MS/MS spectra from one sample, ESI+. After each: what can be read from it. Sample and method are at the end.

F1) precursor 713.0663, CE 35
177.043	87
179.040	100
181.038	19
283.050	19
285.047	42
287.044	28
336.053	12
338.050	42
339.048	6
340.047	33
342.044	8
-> Unknown. It comes off at 8.7 min.

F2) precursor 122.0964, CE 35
53.038	7	C4H5+ (C4H7N lost)
78.972	6
79.054	16	C6H7+ (C2H5N lost)
106.065	7	C7H8N+ (CH4 lost)
107.073	5	C7H9N+•
122.096	100	precursor
-> Ion C8H12N+, likely [M+H]+ of C8H11N; structure open. Confidence 0.91. It comes off at 8.6 min.
Chance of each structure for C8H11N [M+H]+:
  2,5-Xylidine, Cc1ccc(C)c(N)c1, p=0.31
  2,4,6-Trimethylpyridine, Cc1cc(C)nc(C)c1, p=0.11
  2,4-Dimethylaniline, Cc1ccc(N)c(C)c1, p=0.11
  not listed, p=0.47

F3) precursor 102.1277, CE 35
44.049	16	C2H6N+ (C4H10 lost)
45.033	43
45.057	7
58.065	30	C3H8N+ (C3H8 lost)
59.073	6
60.081	100	C3H10N+ (C3H6 lost)
-> The ion is C6H16N+. Class: Organonitrogen compounds. Confidence 1.00. It comes off at 8.7 min.

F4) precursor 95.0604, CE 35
50.999	5
54.034	100	C3H4N+ (C2H3N lost)
55.054	8	C4H7+ (CN2 lost)
67.054	9
68.049	7	C4H6N+ (HCN lost)
95.060	17	precursor
-> The ion is C5H7N2+. Confidence 1.00. It comes off at 8.6 min.

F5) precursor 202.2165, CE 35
58.065	16	C3H8N+
78.923	10
100.112	69	C6H14N+
108.091	11
135.951	11
142.159	100	C9H20N+ (C3H8O lost)
191.141	11
191.838	10
192.015	11
202.216	25	precursor
-> The ion is C12H28NO+. Confidence 1.00. It comes off at 8.6 min.

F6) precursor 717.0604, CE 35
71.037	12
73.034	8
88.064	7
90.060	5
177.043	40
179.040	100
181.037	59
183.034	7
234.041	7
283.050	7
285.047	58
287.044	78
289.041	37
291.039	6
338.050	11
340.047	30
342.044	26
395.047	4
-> No annotation. It comes off at 8.7 min.

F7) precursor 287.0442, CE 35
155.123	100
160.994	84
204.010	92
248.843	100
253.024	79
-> Unknown. It comes off at 8.6 min.

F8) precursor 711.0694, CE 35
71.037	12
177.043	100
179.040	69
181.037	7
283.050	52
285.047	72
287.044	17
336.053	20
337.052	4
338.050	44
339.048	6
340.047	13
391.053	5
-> Unknown. It comes off at 8.7 min.

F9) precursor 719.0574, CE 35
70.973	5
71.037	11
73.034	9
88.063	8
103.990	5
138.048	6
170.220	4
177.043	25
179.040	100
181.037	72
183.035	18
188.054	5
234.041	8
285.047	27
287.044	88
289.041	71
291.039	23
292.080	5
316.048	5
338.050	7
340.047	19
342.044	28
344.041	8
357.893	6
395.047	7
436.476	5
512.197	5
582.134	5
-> No confident match or formula. It comes off at 8.7 min.

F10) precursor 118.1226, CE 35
58.065	7	C3H8N+ (C3H8O lost)
86.096	100	C5H12N+ (CH4O lost)
118.122	16	precursor
-> The ion is C6H16NO+. Confidence 1.00. It comes off at 8.7 min.

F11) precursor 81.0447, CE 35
40.018	85	C2H2N+ (C2H3N lost)
54.034	100	C3H4N+ (HCN lost)
63.051	24
70.887	24
81.045	40	precursor
-> The ion is C4H5N2+. Confidence 1.00. It comes off at 8.6 min.

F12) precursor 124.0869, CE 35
42.034	51	C2H4N+ (C4H6N2 lost)
57.024	4
65.010	5
76.954	4
79.937	5
83.060	35	C4H7N2+ (C2H3N lost)
89.093	4
107.060	10	C6H7N2+ (NH3 lost)
115.119	4
124.087	100	precursor
-> The ion is C6H10N3+. Confidence 1.00. It comes off at 8.6 min.

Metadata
Organism: Homo sapiens
Acquired on: Thermo Orbitrap Fusion Lumos Tribrid
This injection: method: HILIC positive mode; health: leukemia, short-term responder to CD19 CAR T therapy; material: CAR-T cells; treatment: untreated control; outcome: Short term responders
Study: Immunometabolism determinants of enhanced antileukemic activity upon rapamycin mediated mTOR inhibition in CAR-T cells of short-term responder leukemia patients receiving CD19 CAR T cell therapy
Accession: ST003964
